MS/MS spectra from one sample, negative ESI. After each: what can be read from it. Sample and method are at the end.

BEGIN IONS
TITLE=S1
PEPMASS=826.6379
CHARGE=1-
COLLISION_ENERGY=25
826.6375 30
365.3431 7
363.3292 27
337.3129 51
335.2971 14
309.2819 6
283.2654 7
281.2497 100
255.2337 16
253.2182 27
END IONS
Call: Ion formula C47H89NO8P-; adduct and structure open. Likely class: Glycerophospholipids. Confidence 1.00. Observed at 12.9 min.
Peak assignments: 253.2182 C16H29O2- | 255.2337 C16H31O2- | 281.2497 C18H33O2- | 283.2654 C18H35O2- | 309.2819 C20H37O2- | 335.2971 C22H39O2- | 337.3129 C22H41O2- | 365.3431 C24H45O2- | 826.6375 C47H89NO8P- (precursor)

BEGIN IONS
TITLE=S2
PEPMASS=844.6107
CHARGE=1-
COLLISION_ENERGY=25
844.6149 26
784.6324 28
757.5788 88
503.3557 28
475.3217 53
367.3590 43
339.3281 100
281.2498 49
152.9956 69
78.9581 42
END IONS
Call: Lipid: PS 40:1 (C46H88NO10P, [M-H]-). Only the total of carbons and double bonds is known. Observed at 13.0 min.
Peak assignments: 152.9956 C3H6O5P- | 281.2498 C18H33O2- | 339.3281 C22H43O2- | 367.3590 C24H47O2- | 475.3217 C25H48O6P- | 757.5788 C43H82O8P- | 844.6149 C46H87NO10P- (precursor)

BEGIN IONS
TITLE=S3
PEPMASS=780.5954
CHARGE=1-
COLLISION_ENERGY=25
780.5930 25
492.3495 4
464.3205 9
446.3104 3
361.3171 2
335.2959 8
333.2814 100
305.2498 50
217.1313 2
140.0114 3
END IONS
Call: Ion C45H83NO7P-, likely [M-H]- of C45H84NO7P; structure open. Confidence 0.97. Observed at 13.1 min.
Peak assignments: 305.2498 C20H33O2- | 333.2814 C22H37O2- | 335.2959 C22H39O2- | 780.5930 C45H83NO7P- (precursor)

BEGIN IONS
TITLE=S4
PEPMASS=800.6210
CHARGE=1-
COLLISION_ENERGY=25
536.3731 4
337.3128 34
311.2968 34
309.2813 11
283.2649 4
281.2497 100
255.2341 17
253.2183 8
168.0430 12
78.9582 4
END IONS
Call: Ion formula C45H87NO8P-; adduct and structure open. Likely class: Glycerophospholipids. Confidence 1.00. Observed at 12.9 min.
Peak assignments: 168.0430 C4H11NO4P- | 253.2183 C16H29O2- | 255.2341 C16H31O2- | 281.2497 C18H33O2- | 283.2649 C18H35O2- | 309.2813 C20H37O2- | 311.2968 C20H39O2- | 337.3128 C22H41O2- | 536.3731 C27H55NO7P-

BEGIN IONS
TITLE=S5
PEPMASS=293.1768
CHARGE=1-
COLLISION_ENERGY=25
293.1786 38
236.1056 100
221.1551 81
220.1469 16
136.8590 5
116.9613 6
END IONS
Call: Ion C17H25O4-, likely [M-H]- of C17H26O4; structure open. Confidence 0.99. Observed at 12.9 min.
Peak assignments: 220.1469 C14H20O2-• | 221.1551 C14H21O2- | 236.1056 C13H16O4-• | 293.1786 C17H25O4- (precursor)
Possible structures for C17H26O4 [M-H]- (probability): CC(C)(C)C1=CC(O)(CCC(=O)O)C=C(C(C)(C)C)C1=O 18% | CCOC(=O)C1=CC(O)(C(C)(C)C)C(=O)C(C(C)(C)C)=C1 4% | (3,5-ditert-butyl-4-hydroxyphenyl) 3-hydroxypropanoate, CC(C)(C)c1cc(OC(=O)CCO)cc(C(C)(C)C)c1O 4% | other 74%

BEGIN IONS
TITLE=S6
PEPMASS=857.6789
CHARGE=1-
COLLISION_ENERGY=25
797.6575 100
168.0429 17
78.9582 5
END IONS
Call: [M+HCOO]- of SM 42:2;O2, C47H93N2O6P. Confidence 1.00. Observed at 12.9 min.
Peak assignments: 168.0429 C4H11NO4P- | 797.6575 C46H90N2O6P-

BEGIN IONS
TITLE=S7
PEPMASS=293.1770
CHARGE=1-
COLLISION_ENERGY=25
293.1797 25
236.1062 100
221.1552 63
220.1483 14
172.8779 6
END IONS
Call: Ion C17H25O4-, likely [M-H]- of C17H26O4; structure open. Confidence 0.99. Observed at 13.0 min.
Peak assignments: 220.1483 C14H20O2-• | 221.1552 C14H21O2- | 236.1062 C13H16O4-• | 293.1797 C17H25O4- (precursor)
Possible structures for C17H26O4 [M-H]- (probability): CC(C)(C)C1=CC(O)(CCC(=O)O)C=C(C(C)(C)C)C1=O 18% | CCOC(=O)C1=CC(O)(C(C)(C)C)C(=O)C(C(C)(C)C)=C1 4% | (3,5-ditert-butyl-4-hydroxyphenyl) 3-hydroxypropanoate, CC(C)(C)c1cc(OC(=O)CCO)cc(C(C)(C)C)c1O 4% | other 74%

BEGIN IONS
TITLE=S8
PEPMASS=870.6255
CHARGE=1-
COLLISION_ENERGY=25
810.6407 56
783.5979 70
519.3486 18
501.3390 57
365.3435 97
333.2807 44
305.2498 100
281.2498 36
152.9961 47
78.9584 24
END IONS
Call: Lipid: PS 18:1_24:1 (C48H90NO10P, [M-H]-). Observed at 13.0 min.
Peak assignments: 78.9584 O3P- | 152.9961 C3H6O5P- | 281.2498 C18H33O2- | 305.2498 C20H33O2- | 333.2807 C22H37O2- | 365.3435 C24H45O2- | 519.3486 C27H52O7P-

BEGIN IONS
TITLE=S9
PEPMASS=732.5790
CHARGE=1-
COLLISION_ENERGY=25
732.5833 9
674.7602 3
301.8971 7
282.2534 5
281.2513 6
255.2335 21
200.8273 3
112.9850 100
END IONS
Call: [M+CF3COO]- of Cer 40:2;O2, C40H77NO3. This ion alone may not settle the call. Confidence 0.90. Observed at 13.0 min.
Peak assignments: 112.9850 C2F3O2- | 255.2335 C16H31O2- | 732.5833 C42H77F3NO5- (precursor)

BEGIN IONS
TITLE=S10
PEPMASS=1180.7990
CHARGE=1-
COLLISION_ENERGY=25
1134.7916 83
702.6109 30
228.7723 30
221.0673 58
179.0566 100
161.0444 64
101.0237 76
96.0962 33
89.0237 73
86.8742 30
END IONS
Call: Ion formula C61H114NO20-; adduct and structure open. Likely class: Sphingolipids. Confidence 0.98. Observed at 12.9 min.
Peak assignments: 89.0237 C3H5O3- | 179.0566 C6H11O6- | 221.0673 C8H13O7- | 1134.7916 C60H112NO18-

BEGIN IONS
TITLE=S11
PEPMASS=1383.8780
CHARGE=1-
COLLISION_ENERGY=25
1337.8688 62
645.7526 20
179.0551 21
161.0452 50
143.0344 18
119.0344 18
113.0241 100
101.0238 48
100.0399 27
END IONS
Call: Ion formula C69H127N2O25-; adduct and structure open. Likely class: Sphingolipids. Confidence 0.93. Observed at 13.1 min.
Peak assignments: 100.0399 C4H6NO2- | 101.0238 C4H5O3- | 113.0241 C5H5O3- | 119.0344 C4H7O4- | 161.0452 C6H9O5- | 1337.8688 C68H125N2O23-

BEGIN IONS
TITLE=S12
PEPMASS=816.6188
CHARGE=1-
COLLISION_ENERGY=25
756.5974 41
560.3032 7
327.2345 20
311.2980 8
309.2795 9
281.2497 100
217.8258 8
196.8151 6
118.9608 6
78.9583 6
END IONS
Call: Ion C45H87NO9P-, likely [M+HCOO]- of C44H86NO7P; structure open. Likely class: Glycerophospholipids. Confidence 0.94. Observed at 12.9 min.
Peak assignments: 78.9583 O3P- | 281.2497 C18H33O2- | 327.2345 C22H31O2-

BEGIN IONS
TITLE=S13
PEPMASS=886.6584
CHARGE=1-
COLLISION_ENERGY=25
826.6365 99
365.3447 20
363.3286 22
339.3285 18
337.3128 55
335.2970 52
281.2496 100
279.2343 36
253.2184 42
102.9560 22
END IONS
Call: PC 40:2, C48H92NO8P, [M+HCOO]-; phosphatidylcholine by its class-specific fragments. Observed at 13.1 min.
Peak assignments: 253.2184 C16H29O2- | 279.2343 C18H31O2- | 281.2496 C18H33O2- | 335.2970 C22H39O2- | 337.3128 C22H41O2- | 339.3285 C22H43O2- | 363.3286 C24H43O2- | 365.3447 C24H45O2- | 826.6365 C47H89NO8P-

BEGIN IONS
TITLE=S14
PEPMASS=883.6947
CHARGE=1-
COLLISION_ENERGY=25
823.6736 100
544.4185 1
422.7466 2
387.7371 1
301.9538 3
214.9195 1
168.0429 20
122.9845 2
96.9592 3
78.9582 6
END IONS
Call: sphingomyelin; SM 44:3;O2; C49H95N2O6P; [M+HCOO]-. Observed at 12.9 min.
Peak assignments: 168.0429 C4H11NO4P- | 823.6736 C48H92N2O6P-

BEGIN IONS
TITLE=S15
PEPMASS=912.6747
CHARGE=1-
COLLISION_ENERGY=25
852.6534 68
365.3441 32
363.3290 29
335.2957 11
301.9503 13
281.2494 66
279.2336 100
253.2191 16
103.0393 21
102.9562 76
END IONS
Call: phosphatidylcholine; PC 42:3; C50H94NO8P; [M+HCOO]-. Observed at 13.1 min.
Peak assignments: 253.2191 C16H29O2- | 279.2336 C18H31O2- | 281.2494 C18H33O2- | 335.2957 C22H39O2- | 363.3290 C24H43O2- | 365.3441 C24H45O2- | 852.6534 C49H91NO8P-

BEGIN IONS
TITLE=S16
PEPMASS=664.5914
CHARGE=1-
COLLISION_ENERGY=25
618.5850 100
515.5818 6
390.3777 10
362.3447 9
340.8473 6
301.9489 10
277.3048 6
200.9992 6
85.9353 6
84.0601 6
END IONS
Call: Ion formula C41H78NO5-; adduct and structure open. Likely class: Sphingolipids. This ion alone may not settle the call. Confidence 0.95. Observed at 13.0 min.
Peak assignments: 362.3447 C24H44NO- | 618.5850 C40H76NO3-

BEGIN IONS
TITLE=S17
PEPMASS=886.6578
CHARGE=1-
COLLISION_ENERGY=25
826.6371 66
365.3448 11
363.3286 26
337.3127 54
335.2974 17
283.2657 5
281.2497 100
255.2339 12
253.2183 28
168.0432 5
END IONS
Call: Fragments are those of a phosphatidylcholine. Mass fits PC 18:1_22:1, C48H92NO8P, as [M+HCOO]-. Observed at 12.9 min.
Peak assignments: 168.0432 C4H11NO4P- | 253.2183 C16H29O2- | 255.2339 C16H31O2- | 281.2497 C18H33O2- | 283.2657 C18H35O2- | 335.2974 C22H39O2- | 337.3127 C22H41O2- | 363.3286 C24H43O2- | 365.3448 C24H45O2- | 826.6371 C47H89NO8P-

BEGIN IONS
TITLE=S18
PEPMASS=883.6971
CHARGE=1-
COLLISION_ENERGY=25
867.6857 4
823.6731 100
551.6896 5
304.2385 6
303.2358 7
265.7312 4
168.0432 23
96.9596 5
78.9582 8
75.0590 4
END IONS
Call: sphingomyelin; SM 44:3;O2; C49H95N2O6P; [M+HCOO]-. Observed at 13.0 min.
Peak assignments: 168.0432 C4H11NO4P- | 823.6731 C48H92N2O6P-

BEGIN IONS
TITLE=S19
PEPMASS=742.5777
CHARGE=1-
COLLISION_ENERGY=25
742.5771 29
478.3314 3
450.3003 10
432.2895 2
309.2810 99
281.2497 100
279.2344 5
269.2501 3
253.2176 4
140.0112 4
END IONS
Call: Ion C42H81NO7P-, likely [M-H]- of C42H82NO7P; structure open. Likely class: Glycerophospholipids. Confidence 0.98. Observed at 12.9 min.
Peak assignments: 279.2344 C18H31O2- | 281.2497 C18H33O2- | 309.2810 C20H37O2- | 450.3003 C22H45NO6P- | 742.5771 C42H81NO7P- (precursor)

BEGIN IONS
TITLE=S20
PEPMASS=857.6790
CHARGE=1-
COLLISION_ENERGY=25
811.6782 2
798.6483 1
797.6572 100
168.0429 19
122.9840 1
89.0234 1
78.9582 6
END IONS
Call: Fragments are those of a sphingomyelin. Mass fits SM 42:2;O2, C47H93N2O6P, as [M+HCOO]-. Observed at 13.0 min.
Peak assignments: 168.0429 C4H11NO4P- | 797.6572 C46H90N2O6P-

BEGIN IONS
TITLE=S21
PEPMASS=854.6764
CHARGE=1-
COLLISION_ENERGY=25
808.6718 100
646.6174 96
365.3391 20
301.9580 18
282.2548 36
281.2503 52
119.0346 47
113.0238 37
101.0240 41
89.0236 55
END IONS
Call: Ion formula C49H92NO10-; adduct and structure open. Confidence 1.00. Observed at 12.9 min.
Peak assignments: 101.0240 C4H5O3- | 119.0346 C4H7O4- | 281.2503 C18H33O2- | 646.6174 C42H80NO3- | 808.6718 C48H90NO8-

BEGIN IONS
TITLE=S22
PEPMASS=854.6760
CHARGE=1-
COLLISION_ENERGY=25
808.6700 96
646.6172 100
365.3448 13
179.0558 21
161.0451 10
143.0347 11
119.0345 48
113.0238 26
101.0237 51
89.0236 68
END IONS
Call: Ion formula C49H92NO10-; adduct and structure open. Confidence 1.00. Observed at 13.2 min.
Peak assignments: 119.0345 C4H7O4- | 143.0347 C6H7O4- | 179.0558 C6H11O6- | 646.6172 C42H80NO3- | 808.6700 C48H90NO8-

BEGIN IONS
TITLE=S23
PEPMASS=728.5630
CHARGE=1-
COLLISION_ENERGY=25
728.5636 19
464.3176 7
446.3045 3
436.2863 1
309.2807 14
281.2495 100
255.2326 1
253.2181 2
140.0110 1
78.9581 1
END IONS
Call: Ion C41H79NO7P-, likely [M-H]- of C41H80NO7P; structure open. Likely class: Glycerophospholipids. Confidence 0.99. Observed at 13.0 min.
Peak assignments: 281.2495 C18H33O2- | 309.2807 C20H37O2- | 464.3176 C23H47NO6P- | 728.5636 C41H79NO7P- (precursor)

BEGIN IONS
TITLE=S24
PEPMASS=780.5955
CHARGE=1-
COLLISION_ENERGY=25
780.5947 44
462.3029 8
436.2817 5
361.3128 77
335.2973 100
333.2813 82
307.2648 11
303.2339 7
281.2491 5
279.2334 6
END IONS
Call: Ion C45H83NO7P-, likely [M-H]- of C45H84NO7P; structure open. Likely class: Glycerophospholipids. Confidence 0.96. Observed at 12.9 min.
Peak assignments: 279.2334 C18H31O2- | 281.2491 C18H33O2- | 303.2339 C20H31O2- | 307.2648 C20H35O2- | 333.2813 C22H37O2- | 335.2973 C22H39O2- | 361.3128 C24H41O2- | 780.5947 C45H83NO7P- (precursor)

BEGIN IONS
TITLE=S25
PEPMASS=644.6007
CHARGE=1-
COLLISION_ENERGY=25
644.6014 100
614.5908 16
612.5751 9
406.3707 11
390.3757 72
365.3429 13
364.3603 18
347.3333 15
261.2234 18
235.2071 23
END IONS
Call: Ion formula C42H78NO3-; adduct and structure open. Confidence 1.00. Observed at 13.1 min.
Peak assignments: 235.2071 C16H27O- | 261.2234 C18H29O- | 347.3333 C24H43O- | 364.3603 C24H46NO- | 365.3429 C24H45O2- | 390.3757 C26H48NO- | 406.3707 C26H48NO2- | 612.5751 C41H74NO2- | 614.5908 C41H76NO2- | 644.6014 C42H78NO3- (precursor)

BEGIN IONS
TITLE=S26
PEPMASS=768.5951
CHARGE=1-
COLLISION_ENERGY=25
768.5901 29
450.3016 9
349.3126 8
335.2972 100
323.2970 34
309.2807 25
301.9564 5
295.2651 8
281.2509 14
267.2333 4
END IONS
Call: Ion C44H83NO7P-, likely [M-H]- of C44H84NO7P; structure open. Likely class: Glycerophospholipids. Confidence 0.97. Observed at 13.1 min.
Peak assignments: 267.2333 C17H31O2- | 295.2651 C19H35O2- | 309.2807 C20H37O2- | 323.2970 C21H39O2- | 335.2972 C22H39O2- | 349.3126 C23H41O2- | 450.3016 C22H45NO6P- | 768.5901 C44H83NO7P- (precursor)

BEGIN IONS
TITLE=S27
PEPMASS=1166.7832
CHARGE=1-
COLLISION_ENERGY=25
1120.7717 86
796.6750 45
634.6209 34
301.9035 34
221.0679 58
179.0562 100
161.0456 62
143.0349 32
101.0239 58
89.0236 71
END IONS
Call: Ion formula C60H112NO20-; adduct and structure open. Likely class: Sphingolipids. Confidence 0.99. Observed at 12.9 min.
Peak assignments: 101.0239 C4H5O3- | 143.0349 C6H7O4- | 161.0456 C6H9O5- | 179.0562 C6H11O6- | 221.0679 C8H13O7-

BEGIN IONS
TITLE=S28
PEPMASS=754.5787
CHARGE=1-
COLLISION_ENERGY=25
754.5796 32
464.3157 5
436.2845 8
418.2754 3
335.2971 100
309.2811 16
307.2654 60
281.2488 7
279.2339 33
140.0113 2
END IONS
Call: Ion formula C43H81NO7P-; adduct and structure open. Likely class: Glycerophospholipids. Confidence 0.98. Observed at 12.9 min.
Peak assignments: 279.2339 C18H31O2- | 281.2488 C18H33O2- | 307.2654 C20H35O2- | 309.2811 C20H37O2- | 335.2971 C22H39O2- | 436.2845 C21H43NO6P- | 464.3157 C23H47NO6P- | 754.5796 C43H81NO7P- (precursor)

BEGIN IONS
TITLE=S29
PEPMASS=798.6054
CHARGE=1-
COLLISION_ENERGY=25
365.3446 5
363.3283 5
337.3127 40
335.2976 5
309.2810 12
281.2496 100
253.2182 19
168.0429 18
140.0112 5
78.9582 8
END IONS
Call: [M-H]- of PE 18:1_22:1, C45H86NO8P (rule-based lipid annotation). Observed at 13.1 min.
Peak assignments: 168.0429 C4H11NO4P- | 253.2182 C16H29O2- | 281.2496 C18H33O2- | 309.2810 C20H37O2- | 335.2976 C22H39O2- | 337.3127 C22H41O2- | 363.3283 C24H43O2- | 365.3446 C24H45O2-

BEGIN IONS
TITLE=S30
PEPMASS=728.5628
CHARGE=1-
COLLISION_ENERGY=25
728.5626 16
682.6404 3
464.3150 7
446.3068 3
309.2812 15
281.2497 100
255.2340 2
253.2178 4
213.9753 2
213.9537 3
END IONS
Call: Ion C41H79NO7P-, likely [M-H]- of C41H80NO7P; structure open. Likely class: Glycerophospholipids. Confidence 0.98. Observed at 13.1 min.
Peak assignments: 281.2497 C18H33O2- | 309.2812 C20H37O2- | 464.3150 C23H47NO6P- | 728.5626 C41H79NO7P- (precursor)

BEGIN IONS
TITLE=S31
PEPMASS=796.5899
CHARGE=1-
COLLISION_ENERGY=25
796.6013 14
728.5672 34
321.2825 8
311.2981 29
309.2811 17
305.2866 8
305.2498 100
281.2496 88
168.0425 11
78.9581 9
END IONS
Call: phosphatidylethanolamine; PE 20:0_20:3; C45H84NO8P; [M-H]-. Observed at 12.9 min.
Peak assignments: 168.0425 C8H8O4-• | 281.2496 C18H33O2- | 305.2498 C20H33O2- | 305.2866 C21H37O- | 309.2811 C20H37O2-

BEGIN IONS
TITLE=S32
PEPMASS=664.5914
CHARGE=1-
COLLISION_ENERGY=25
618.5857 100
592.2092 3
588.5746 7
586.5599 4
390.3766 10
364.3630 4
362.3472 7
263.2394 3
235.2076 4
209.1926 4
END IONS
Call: Ion formula C41H78NO5-; adduct and structure open. Confidence 1.00. Observed at 13.1 min.
Peak assignments: 209.1926 C14H25O- | 235.2076 C16H27O- | 390.3766 C26H48NO- | 588.5746 C39H74NO2- | 618.5857 C40H76NO3-

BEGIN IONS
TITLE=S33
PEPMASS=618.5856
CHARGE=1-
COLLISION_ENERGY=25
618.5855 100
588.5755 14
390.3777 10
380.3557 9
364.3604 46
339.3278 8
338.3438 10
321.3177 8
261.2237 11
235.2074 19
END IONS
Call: Ion formula C40H76NO3-; adduct and structure open. Confidence 1.00. Observed at 13.2 min.
Peak assignments: 235.2074 C16H27O- | 261.2237 C18H29O- | 321.3177 C22H41O- | 338.3438 C22H44NO- | 339.3278 C22H43O2- | 364.3604 C24H46NO- | 380.3557 C24H46NO2- | 588.5755 C39H74NO2- | 618.5855 C40H76NO3- (precursor)

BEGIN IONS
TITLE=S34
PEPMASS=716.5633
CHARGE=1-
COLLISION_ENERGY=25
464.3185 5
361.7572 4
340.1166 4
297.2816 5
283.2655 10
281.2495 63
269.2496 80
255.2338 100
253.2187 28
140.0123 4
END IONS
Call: Ion formula C40H79NO7P-; adduct and structure open. Confidence 0.99. Observed at 12.9 min.
Peak assignments: 140.0123 C2H7NO4P- | 253.2187 C16H29O2- | 255.2338 C16H31O2- | 269.2496 C17H33O2- | 281.2495 C18H33O2- | 283.2655 C18H35O2- | 297.2816 C19H37O2-

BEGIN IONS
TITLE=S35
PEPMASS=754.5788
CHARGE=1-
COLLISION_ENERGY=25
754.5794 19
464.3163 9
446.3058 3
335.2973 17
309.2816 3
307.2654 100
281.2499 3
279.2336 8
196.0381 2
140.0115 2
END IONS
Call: Ion formula C43H81NO7P-; adduct and structure open. Likely class: Glycerophospholipids. Confidence 1.00. Observed at 13.0 min.
Peak assignments: 279.2336 C18H31O2- | 307.2654 C20H35O2- | 335.2973 C22H39O2- | 464.3163 C23H47NO6P- | 754.5794 C43H81NO7P- (precursor)

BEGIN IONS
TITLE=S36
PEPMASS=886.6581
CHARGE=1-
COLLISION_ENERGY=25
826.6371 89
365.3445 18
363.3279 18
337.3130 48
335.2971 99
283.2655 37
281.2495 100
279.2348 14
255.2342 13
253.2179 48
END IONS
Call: Level 3: PC 40:2 | C48H92NO8P | [M+HCOO]-. Observed at 13.0 min.
Peak assignments: 253.2179 C16H29O2- | 255.2342 C16H31O2- | 279.2348 C18H31O2- | 281.2495 C18H33O2- | 283.2655 C18H35O2- | 335.2971 C22H39O2- | 337.3130 C22H41O2- | 363.3279 C24H43O2- | 365.3445 C24H45O2- | 826.6371 C47H89NO8P-

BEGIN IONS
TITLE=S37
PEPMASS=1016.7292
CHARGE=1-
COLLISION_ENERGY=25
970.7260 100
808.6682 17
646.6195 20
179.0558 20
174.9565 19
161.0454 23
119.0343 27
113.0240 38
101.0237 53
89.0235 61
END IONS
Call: Ion formula C55H102NO15-; adduct and structure open. Likely class: Sphingolipids. Confidence 0.98. Observed at 13.0 min.
Peak assignments: 113.0240 C5H5O3- | 161.0454 C6H9O5- | 179.0558 C6H11O6- | 808.6682 C48H90NO8- | 970.7260 C54H100NO13-

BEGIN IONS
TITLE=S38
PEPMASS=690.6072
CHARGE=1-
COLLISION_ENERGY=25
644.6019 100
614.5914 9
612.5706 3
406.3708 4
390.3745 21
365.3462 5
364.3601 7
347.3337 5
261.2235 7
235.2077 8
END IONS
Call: Ion formula C43H80NO5-; adduct and structure open. Confidence 1.00. Observed at 13.1 min.
Peak assignments: 235.2077 C16H27O- | 261.2235 C18H29O- | 347.3337 C24H43O- | 364.3601 C24H46NO- | 390.3745 C26H48NO- | 406.3708 C26H48NO2- | 614.5914 C41H76NO2- | 644.6019 C42H78NO3-

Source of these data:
Organism or sample type: Homo sapiens
Acquired on: ABI Sciex 6600 TripleTOF
Genotype: wild type
Material: Cultured cells
Strain: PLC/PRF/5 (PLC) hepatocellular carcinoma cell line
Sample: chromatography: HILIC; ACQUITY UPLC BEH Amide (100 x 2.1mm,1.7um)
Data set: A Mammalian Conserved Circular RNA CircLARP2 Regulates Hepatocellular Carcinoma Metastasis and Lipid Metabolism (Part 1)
